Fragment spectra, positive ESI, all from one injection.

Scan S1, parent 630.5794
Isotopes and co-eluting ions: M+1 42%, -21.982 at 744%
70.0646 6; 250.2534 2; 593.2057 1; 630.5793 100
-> Lipid Cer 39:1;O2 (C39H77NO3, [M+Na]+); chains and positions are not fixed. This ion alone may not settle the call. Estimated probability 0.92. Retention time: 17.7 min. CE 30.
Annotated peaks: 70.0646 C4H8N+; 250.2534 C17H32N+; 630.5793 C39H77NNaO3+ (precursor)

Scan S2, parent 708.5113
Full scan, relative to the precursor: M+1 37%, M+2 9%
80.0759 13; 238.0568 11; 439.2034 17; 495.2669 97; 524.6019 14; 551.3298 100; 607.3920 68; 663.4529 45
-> No annotation. Retention time: 17.6 min. CE 30.

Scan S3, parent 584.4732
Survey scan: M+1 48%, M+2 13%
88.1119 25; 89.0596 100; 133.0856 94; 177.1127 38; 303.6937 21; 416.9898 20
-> Ion formula C30H66NO9+; adduct and structure open. Likely class: Organooxygen compounds. Estimated probability 0.97. Retention time: 17.9 min. CE 30.
Annotated peaks: 89.0596 C4H9O2+; 133.0856 C6H13O3+; 177.1127 C8H17O4+

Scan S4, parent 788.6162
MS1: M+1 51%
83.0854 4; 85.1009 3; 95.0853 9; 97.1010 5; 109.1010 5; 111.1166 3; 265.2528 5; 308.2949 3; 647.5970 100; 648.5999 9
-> Fragments are those of a phosphatidylethanolamine. Mass fits PE 39:1, C44H86NO8P, as [M+H]+. Only the total of carbons and double bonds is known. Retention time: 17.7 min. CE 30.
Annotated peaks: 83.0854 C6H11+; 95.0853 C7H11+; 97.1010 C7H13+; 109.1010 C8H13+; 265.2528 C18H33O+; 647.5970 C42H79O4+

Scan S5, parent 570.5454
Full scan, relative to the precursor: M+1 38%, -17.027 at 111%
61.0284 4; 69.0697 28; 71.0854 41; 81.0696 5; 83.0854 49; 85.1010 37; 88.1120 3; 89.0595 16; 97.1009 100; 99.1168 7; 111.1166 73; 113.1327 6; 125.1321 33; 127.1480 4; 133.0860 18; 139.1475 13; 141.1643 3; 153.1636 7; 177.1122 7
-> Ion formula C35H72NO4+; adduct and structure open. Estimated probability 0.95. Retention time: 17.9 min. CE 30.
Annotated peaks: 69.0697 C5H9+; 71.0854 C5H11+; 81.0696 C6H9+; 83.0854 C6H11+; 85.1010 C6H13+; 97.1009 C7H13+; 99.1168 C7H15+; 111.1166 C8H15+; 113.1327 C8H17+; 125.1321 C9H17+; 127.1480 C9H19+; 139.1475 C10H19+; 153.1636 C11H21+

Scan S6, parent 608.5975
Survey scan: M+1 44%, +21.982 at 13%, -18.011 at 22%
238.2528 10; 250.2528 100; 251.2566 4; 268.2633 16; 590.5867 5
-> Ion formula C39H78NO3+; adduct and structure open. Likely class: Sphingolipids. Estimated probability 1.00. Retention time: 17.7 min. CE 30.
Annotated peaks: 238.2528 C16H32N+; 250.2528 C17H32N+; 268.2633 C17H34NO+; 590.5867 C39H76NO2+

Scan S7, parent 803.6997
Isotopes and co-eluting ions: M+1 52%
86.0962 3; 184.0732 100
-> C46H96N2O6P+; most likely C46H95N2O6P as [M+H]+. No structure assigned. Likely class: Sphingolipids. Estimated probability 0.98. Retention time: 17.7 min. CE 30.
Annotated peaks: 184.0732 C5H15NO4P+

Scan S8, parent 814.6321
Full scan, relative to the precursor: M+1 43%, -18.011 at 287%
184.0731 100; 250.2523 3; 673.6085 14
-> Ion formula C46H89NO8P+; adduct and structure open. Likely class: Glycerophospholipids. Estimated probability 0.97. Retention time: 17.9 min. CE 30.
Annotated peaks: 184.0731 C5H15NO4P+

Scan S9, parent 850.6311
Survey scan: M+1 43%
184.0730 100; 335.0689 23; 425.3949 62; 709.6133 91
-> Ion formula C49H89NO8P+; adduct and structure open. Likely class: Glycerophospholipids. Estimated probability 0.90. Retention time: 17.7 min. CE 30.
Annotated peaks: 184.0730 C5H15NO4P+; 709.6133 C47H81O4+

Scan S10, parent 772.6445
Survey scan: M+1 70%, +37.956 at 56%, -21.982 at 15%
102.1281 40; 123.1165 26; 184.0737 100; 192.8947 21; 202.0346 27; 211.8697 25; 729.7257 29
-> Unknown. Retention time: 17.9 min. CE 30.

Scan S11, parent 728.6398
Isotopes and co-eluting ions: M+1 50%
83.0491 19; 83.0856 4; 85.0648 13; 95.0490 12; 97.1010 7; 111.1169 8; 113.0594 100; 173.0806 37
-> Ion formula probably C43H86NO7+. Estimated probability 0.81. Retention time: 17.7 min. CE 30.
Annotated peaks: 83.0491 C5H7O+; 85.0648 C5H9O+; 95.0490 C6H7O+; 97.1010 C7H13+; 111.1169 C8H15+; 113.0594 C6H9O2+; 173.0806 C8H13O4+

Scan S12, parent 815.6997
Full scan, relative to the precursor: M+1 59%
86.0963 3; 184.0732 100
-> SM 42:1;O2, C47H95N2O6P, [M+H]+; sphingomyelin by its class-specific fragments. Retention time: 17.9 min. CE 30.
Annotated peaks: 184.0732 C5H15NO4P+

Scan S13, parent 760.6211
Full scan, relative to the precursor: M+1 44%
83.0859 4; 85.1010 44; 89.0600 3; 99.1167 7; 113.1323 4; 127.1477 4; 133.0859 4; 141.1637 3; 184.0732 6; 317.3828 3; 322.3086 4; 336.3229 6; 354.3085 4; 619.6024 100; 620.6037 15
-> Ion formula C43H87NO7P+; adduct and structure open. Likely class: Glycerophospholipids. Estimated probability 0.97. Retention time: 17.9 min. CE 30.
Annotated peaks: 85.1010 C6H13+; 99.1167 C7H15+; 113.1323 C8H17+; 184.0732 C5H15NO4P+; 619.6024 C41H79O3+

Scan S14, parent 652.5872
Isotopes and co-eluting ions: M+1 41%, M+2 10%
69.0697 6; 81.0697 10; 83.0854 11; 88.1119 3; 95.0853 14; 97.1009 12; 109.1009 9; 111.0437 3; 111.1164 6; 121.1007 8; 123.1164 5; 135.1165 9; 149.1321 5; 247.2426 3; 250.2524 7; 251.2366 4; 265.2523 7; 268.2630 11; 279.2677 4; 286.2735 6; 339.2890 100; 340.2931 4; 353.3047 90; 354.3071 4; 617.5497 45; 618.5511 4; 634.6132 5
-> diacylglycerol; DG 18:1_19:1; C40H74O5; [M+NH4]+. Retention time: 17.8 min. CE 30.
Annotated peaks: 69.0697 C5H9+; 81.0697 C6H9+; 83.0854 C6H11+; 95.0853 C7H11+; 97.1009 C7H13+; 109.1009 C8H13+; 111.1164 C8H15+; 121.1007 C9H13+; 123.1164 C9H15+; 135.1165 C10H15+; 149.1321 C11H17+; 250.2524 C17H32N+; 265.2523 C18H33O+; 268.2630 C17H34NO+; 279.2677 C19H35O+; 286.2735 C17H36NO2+; 339.2890 C21H39O3+; 353.3047 C22H41O3+; 617.5497 C40H73O4+

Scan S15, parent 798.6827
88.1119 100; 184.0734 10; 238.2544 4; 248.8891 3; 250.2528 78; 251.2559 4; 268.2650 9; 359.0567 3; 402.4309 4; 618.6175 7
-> C47H92NO8+; most likely C47H91NO8 as [M+H]+. No structure assigned. Likely class: Sphingolipids. Estimated probability 0.97. Retention time: 17.7 min. CE 30.
Annotated peaks: 88.1119 C5H14N+; 250.2528 C17H32N+; 618.6175 C41H80NO2+

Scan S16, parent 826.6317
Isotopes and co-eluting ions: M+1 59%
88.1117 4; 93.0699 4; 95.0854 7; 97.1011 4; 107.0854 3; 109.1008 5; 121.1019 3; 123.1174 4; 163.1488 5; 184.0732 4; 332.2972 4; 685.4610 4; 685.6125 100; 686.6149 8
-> Ion formula C47H89NO8P+; adduct and structure open. Likely class: Glycerophospholipids. Estimated probability 1.00. Retention time: 17.7 min. CE 30.
Annotated peaks: 93.0699 C7H9+; 95.0854 C7H11+; 109.1008 C8H13+; 163.1488 C12H19+; 685.6125 C45H81O4+

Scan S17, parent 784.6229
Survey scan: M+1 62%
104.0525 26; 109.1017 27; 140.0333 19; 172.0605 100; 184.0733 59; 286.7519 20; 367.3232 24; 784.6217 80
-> Formula only (level 4): ion C45H87NO7P+; adduct uncertain. Retention time: 17.7 min. CE 30.
Annotated peaks: 109.1017 C8H13+; 140.0333 C6H6NO3+; 172.0605 C7H10NO4+; 184.0733 C5H15NO4P+; 367.3232 C26H41N+•; 784.6217 C45H87NO7P+ (precursor)

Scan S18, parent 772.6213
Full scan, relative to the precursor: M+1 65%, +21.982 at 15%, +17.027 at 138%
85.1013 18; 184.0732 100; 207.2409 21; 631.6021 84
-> Ion formula C44H87NO7P+; adduct and structure open. Likely class: Glycerophospholipids. Estimated probability 0.95. Retention time: 17.6 min. CE 30.
Annotated peaks: 85.1013 C6H13+; 184.0732 C5H15NO4P+; 631.6021 C42H79O3+

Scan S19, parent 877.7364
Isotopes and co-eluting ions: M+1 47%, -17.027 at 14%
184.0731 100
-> Ion formula C49H102N2O8P+; adduct and structure open. Estimated probability 0.97. Retention time: 17.9 min. CE 30.
Annotated peaks: 184.0731 C5H15NO4P+

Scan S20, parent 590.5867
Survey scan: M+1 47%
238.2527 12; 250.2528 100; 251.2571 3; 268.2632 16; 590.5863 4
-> Ion formula C39H76NO2+; adduct and structure open. Estimated probability 1.00. Retention time: 17.7 min. CE 30.
Annotated peaks: 238.2527 C16H32N+; 250.2528 C17H32N+; 268.2632 C17H34NO+; 590.5863 C39H76NO2+ (precursor)

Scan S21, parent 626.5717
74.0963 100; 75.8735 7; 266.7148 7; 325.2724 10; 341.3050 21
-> Ion formula C38H76NO5+; adduct and structure open. Likely class: Glycerolipids. Estimated probability 1.00. Retention time: 17.9 min. CE 30.
Annotated peaks: 325.2724 C20H37O3+; 341.3050 C21H41O3+

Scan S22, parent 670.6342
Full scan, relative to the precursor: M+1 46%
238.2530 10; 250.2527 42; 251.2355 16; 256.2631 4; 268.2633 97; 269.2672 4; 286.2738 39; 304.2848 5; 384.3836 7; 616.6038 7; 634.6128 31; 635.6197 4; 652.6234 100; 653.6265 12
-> C41H84NO5+; most likely C41H83NO5 as [M+H]+. No structure assigned. Estimated probability 0.99. Retention time: 17.8 min. CE 30.
Annotated peaks: 238.2530 C16H32N+; 250.2527 C17H32N+; 251.2355 C17H31O+; 268.2633 C17H34NO+; 286.2738 C17H36NO2+; 304.2848 C17H38NO3+; 384.3836 C24H50NO2+; 634.6128 C41H80NO3+; 652.6234 C41H82NO4+

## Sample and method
Sample origin: Caenorhabditis elegans
Acquired on: Thermo Orbitrap ID-X Tribrid
Genotype: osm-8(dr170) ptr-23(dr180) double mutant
Medium: NGM plates with OP50, 51 mM NaCl
Method: positive mode lipidomics, C18
Time: day 1 adult
Material: whole worms (day 1 adults)
This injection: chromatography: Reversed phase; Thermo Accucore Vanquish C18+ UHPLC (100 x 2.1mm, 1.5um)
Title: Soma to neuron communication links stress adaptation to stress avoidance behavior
